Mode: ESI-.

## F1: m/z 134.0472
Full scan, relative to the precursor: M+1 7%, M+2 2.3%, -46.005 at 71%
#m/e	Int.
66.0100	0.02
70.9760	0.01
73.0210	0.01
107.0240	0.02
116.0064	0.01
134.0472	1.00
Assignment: Composition C5H4N5-; not identified further. Eluted at 8.3 min. Energy setting: 10.

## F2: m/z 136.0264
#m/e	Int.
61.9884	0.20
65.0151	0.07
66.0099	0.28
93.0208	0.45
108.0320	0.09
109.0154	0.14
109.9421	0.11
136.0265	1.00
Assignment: Composition C4H2N5O-; not identified further. Eluted at 8.3 min. Energy setting: 40.
Fragment ions: 65.0151: C3HN2- (loss of CHN3O); 136.0265: precursor

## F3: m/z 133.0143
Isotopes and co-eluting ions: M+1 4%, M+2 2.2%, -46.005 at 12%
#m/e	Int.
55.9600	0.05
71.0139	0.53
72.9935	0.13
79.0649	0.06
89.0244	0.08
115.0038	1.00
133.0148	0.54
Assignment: Composition C4H5O5-; not identified further. Likely class: Hydroxy acids and derivatives. Eluted at 8.4 min. Energy setting: 40.
Fragment ions: 71.0139: C3H3O2- (loss of CH2O3); 72.9935: C2HO3- (loss of C2H4O2); 89.0244: C3H5O3- (loss of CO2); 115.0038: C4H3O4- (loss of H2O); 133.0148: precursor

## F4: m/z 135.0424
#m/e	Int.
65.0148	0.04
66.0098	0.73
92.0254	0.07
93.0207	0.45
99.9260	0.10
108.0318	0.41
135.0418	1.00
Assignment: Ion C4H3N6-, likely [M-H]- of C4H4N6; structure open. Eluted at 8.4 min. Energy setting: 40.
Chance of each structure for C4H4N6 [M-H]-: [1,2,4]triazolo[1,5-a][1,3,5]triazin-7-amine, Nc1ncnc2ncnn12 (0.08); 4,6-diamino-1,3,5-triazine-2-carbonitrile, N#Cc1nc(N)nc(N)n1 (0.04); none of these (0.88)

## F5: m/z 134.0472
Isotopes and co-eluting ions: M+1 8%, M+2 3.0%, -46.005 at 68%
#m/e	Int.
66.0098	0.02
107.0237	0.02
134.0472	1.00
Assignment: Composition C5H4N5-; not identified further. Eluted at 8.4 min. Energy setting: 10.

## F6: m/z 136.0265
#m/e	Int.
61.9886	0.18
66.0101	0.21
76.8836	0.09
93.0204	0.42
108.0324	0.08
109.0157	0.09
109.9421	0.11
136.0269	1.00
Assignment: Composition C4H2N5O-; not identified further. Eluted at 8.4 min. Energy setting: 40.

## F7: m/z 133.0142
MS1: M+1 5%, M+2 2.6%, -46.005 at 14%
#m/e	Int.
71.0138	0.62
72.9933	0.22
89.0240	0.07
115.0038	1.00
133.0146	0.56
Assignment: Composition C4H5O5-; not identified further. Likely class: Hydroxy acids and derivatives. Eluted at 8.5 min. Energy setting: 40.
Fragment ions: 71.0138: C3H3O2- (loss of CH2O3); 72.9933: C2HO3- (loss of C2H4O2); 89.0240: C3H5O3- (loss of CO2); 115.0038: C4H3O4- (loss of H2O); 133.0146: precursor

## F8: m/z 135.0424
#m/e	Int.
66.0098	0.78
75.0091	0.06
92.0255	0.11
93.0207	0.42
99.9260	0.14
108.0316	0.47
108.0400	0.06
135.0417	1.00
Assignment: Ion C4H3N6-, likely [M-H]- of C4H4N6; structure open. Eluted at 8.5 min. Energy setting: 40.
Chance of each structure for C4H4N6 [M-H]-: [1,2,4]triazolo[1,5-a][1,3,5]triazin-7-amine, Nc1ncnc2ncnn12 (0.08); 4,6-diamino-1,3,5-triazine-2-carbonitrile, N#Cc1nc(N)nc(N)n1 (0.04); none of these (0.88)

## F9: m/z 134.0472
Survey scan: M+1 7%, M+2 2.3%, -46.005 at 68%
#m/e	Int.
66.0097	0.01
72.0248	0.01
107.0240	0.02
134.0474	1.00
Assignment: Composition C5H4N5-; not identified further. Eluted at 8.5 min. Energy setting: 10.

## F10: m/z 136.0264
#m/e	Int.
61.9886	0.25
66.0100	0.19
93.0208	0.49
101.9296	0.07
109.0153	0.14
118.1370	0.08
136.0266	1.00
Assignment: Composition C4H2N5O-; not identified further. Eluted at 8.5 min. Energy setting: 40.

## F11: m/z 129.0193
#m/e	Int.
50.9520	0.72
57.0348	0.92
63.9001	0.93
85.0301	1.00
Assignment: Composition C5H5O4-; not identified further. Eluted at 8.5 min. Energy setting: 50.
Fragment ions: 57.0348: C3H5O- (loss of C2O3); 85.0301: C4H5O2- (loss of CO2)

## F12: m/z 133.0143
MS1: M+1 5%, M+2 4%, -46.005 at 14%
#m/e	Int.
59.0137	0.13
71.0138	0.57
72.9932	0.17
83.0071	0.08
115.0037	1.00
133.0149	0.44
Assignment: Composition C4H5O5-; not identified further. Eluted at 8.6 min. Energy setting: 40.
Fragment ions: 59.0137: C2H3O2- (loss of C2H2O3); 71.0138: C3H3O2- (loss of CH2O3); 72.9932: C2HO3- (loss of C2H4O2); 115.0037: C4H3O4- (loss of H2O); 133.0149: precursor

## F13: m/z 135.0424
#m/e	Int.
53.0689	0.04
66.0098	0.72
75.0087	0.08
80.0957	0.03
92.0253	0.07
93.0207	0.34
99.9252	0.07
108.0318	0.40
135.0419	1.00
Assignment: Ion C4H3N6-, likely [M-H]- of C4H4N6; structure open. Eluted at 8.6 min. Energy setting: 40.
Chance of each structure for C4H4N6 [M-H]-: [1,2,4]triazolo[1,5-a][1,3,5]triazin-7-amine, Nc1ncnc2ncnn12 (0.08); 4,6-diamino-1,3,5-triazine-2-carbonitrile, N#Cc1nc(N)nc(N)n1 (0.04); none of these (0.88)

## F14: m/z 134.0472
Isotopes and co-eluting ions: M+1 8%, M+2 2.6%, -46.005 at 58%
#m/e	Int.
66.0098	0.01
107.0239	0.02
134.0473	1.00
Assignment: Composition C5H4N5-; not identified further. Eluted at 8.6 min. Energy setting: 10.

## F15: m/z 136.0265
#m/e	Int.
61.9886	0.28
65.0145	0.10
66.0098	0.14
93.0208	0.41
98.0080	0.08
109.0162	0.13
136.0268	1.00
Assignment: Composition C4H2N5O-; not identified further. Eluted at 8.6 min. Energy setting: 40.
Fragment ions: 65.0145: C3HN2- (loss of CHN3O); 136.0268: precursor

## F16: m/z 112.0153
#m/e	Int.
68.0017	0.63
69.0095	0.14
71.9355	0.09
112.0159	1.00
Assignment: Ion C3H2N3O2-, likely [M-H]- of C3H3N3O2; structure open. Eluted at 8.6 min. Energy setting: 40.
Chance of each structure for C3H3N3O2 [M-H]-: Nitroimidazole, O=[N+]([O-])c1ncc[nH]1 (0.29); 3-imino-2-nitrosoprop-2-enamide, N=C=C(N=O)C(N)=O (0.03); none of these (0.68)
Fragment ions: 68.0017: C2N2O-•; 69.0095: C2HN2O- (loss of HNCO); 112.0159: precursor

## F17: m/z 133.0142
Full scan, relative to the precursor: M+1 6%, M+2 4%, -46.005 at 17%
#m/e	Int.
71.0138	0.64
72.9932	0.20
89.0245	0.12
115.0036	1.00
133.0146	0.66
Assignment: Composition C4H5O5-; not identified further. Likely class: Hydroxy acids and derivatives. Eluted at 8.7 min. Energy setting: 40.
Fragment ions: 71.0138: C3H3O2- (loss of CH2O3); 72.9932: C2HO3- (loss of C2H4O2); 89.0245: C3H5O3- (loss of CO2); 115.0036: C4H3O4- (loss of H2O); 133.0146: precursor

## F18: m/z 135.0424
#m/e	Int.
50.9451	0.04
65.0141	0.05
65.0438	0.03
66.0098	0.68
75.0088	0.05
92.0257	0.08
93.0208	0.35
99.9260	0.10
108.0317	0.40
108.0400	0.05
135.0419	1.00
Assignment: Ion C4H3N6-, likely [M-H]- of C4H4N6; structure open. Eluted at 8.7 min. Energy setting: 40.

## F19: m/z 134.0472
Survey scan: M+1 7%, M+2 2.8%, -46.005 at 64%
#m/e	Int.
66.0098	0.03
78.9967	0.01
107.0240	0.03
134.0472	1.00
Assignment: Composition C5H4N5-; not identified further. Eluted at 8.7 min. Energy setting: 10.

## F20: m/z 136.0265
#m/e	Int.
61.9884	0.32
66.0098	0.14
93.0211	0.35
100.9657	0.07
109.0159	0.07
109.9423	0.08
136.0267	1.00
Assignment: Composition C4H2N5O-; not identified further. Eluted at 8.7 min. Energy setting: 40.

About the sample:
Acquired on: Thermo Orbitrap Exploris 120
Preparation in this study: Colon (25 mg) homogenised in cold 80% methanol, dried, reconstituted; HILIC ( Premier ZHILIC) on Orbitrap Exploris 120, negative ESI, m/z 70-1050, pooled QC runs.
Run type: pooled QC
Run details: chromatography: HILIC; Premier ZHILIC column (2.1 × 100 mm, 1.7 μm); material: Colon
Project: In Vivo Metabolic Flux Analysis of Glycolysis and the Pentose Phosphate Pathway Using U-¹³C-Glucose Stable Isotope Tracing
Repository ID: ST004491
